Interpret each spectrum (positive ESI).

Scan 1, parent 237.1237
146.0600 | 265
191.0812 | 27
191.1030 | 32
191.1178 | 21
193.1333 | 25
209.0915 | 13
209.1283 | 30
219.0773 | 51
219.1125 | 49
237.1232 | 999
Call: Ion formula C12H17N2O3+; adduct and structure open. RT 1.1 min.
Peak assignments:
237.1232 precursor
219.1125 C12H15N2O2+ (H2O lost)
209.1283 C11H17N2O2+ (CO lost)
209.0915 C10H13N2O3+ (C2H4 lost)
193.1333 C11H17N2O+ (CO2 lost)
191.1178 C11H15N2O+ (CH2O2 lost)
191.0812 C10H11N2O2+ (C2H6O lost)
146.0600 C9H8NO+ (C3H9NO2 lost)

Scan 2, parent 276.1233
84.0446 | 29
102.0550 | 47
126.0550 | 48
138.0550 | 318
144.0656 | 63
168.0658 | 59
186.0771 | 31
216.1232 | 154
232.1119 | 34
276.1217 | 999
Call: Ion formula C15H18NO4+; adduct and structure open. RT 1.3 min.
Peak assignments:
276.1217 precursor
186.0771 C8H12NO4+ (C7H6 lost)
168.0658 C8H10NO3+
144.0656 C6H10NO3+
138.0550 C7H8NO2+
126.0550 C6H8NO2+
102.0550 C4H8NO2+
84.0446 C4H6NO+

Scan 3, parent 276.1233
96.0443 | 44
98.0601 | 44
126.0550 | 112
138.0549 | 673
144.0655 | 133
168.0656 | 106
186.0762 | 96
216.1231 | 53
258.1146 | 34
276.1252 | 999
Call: No annotation. RT 1.5 min.

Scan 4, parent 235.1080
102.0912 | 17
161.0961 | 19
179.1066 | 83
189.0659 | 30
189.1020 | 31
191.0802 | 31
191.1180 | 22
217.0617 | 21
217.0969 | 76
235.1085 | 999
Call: Ion formula C12H15N2O3+; adduct and structure open. RT 1.4 min.
Peak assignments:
235.1085 precursor
217.0969 C12H13N2O2+ (H2O lost)
191.1180 C11H15N2O+ (CO2 lost)
189.1020 C11H13N2O+ (CH2O2 lost)
189.0659 C10H9N2O2+ (C2H6O lost)
179.1066 C11H15O2+ (CN2O lost)
161.0961 C11H13O+ (CH2N2O2 lost)

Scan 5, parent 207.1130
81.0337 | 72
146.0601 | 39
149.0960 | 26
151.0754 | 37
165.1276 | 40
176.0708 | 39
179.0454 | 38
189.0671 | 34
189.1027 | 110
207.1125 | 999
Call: Ion formula C11H15N2O2+; adduct and structure open. RT 1.2 min.
Peak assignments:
207.1125 precursor
189.1027 C11H13N2O+ (H2O lost)
176.0708 C10H10NO2+ (CH5N lost)
151.0754 C9H11O2+ (C2H4N2 lost)
149.0960 C10H13O+ (CH2N2O lost)
146.0601 C9H8NO+ (C2H7NO lost)
81.0337 C5H5O+

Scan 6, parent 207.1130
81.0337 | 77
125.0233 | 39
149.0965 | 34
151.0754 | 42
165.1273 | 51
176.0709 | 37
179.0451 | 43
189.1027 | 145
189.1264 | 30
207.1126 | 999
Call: Ion formula C11H15N2O2+; adduct and structure open. RT 1.1 min.
Peak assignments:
207.1126 precursor
189.1027 C11H13N2O+ (H2O lost)
176.0709 C10H10NO2+ (CH5N lost)
151.0754 C9H11O2+ (C2H4N2 lost)
149.0965 C10H13O+ (CH2N2O lost)
81.0337 C5H5O+

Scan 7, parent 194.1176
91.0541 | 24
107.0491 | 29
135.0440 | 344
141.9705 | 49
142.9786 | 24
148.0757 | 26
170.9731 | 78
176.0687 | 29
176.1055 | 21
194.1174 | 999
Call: Ion formula C11H16NO2+; adduct and structure open. RT 1.4 min.
Peak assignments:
194.1174 precursor
148.0757 C9H10NO+ (C2H6O lost)
135.0440 C8H7O2+ (C3H9N lost)
107.0491 C7H7O+ (C4H9NO lost)
91.0541 C7H7+

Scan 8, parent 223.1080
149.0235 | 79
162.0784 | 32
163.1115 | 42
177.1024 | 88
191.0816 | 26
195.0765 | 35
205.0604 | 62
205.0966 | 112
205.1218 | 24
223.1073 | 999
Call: Ion C11H15N2O3+, likely [M+H]+ of C11H14N2O3; structure open. RT 1.2 min.
Peak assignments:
223.1073 precursor
205.0966 C11H13N2O2+ (H2O lost)
195.0765 C9H11N2O3+ (C2H4 lost)
191.0816 C10H11N2O2+ (CH4O lost)
177.1024 C10H13N2O+ (CH2O2 lost)
162.0784 C9H10N2O+•
149.0235 C8H5O3+ (C3H10N2 lost)
Ranked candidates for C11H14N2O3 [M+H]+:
Glycyl-phenylalanine, NCC(=O)NC(Cc1ccccc1)C(=O)O: 14%
none of these: 86%

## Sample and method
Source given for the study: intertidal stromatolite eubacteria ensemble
MS platform: Q Exactive
This injection: site: S4; method: C18 reverse phase, positive ESI, Q Exactive; setting: stromatolite barrage pool; extract: methanol (100%); material: pool water (dissolved organic matter)
Study: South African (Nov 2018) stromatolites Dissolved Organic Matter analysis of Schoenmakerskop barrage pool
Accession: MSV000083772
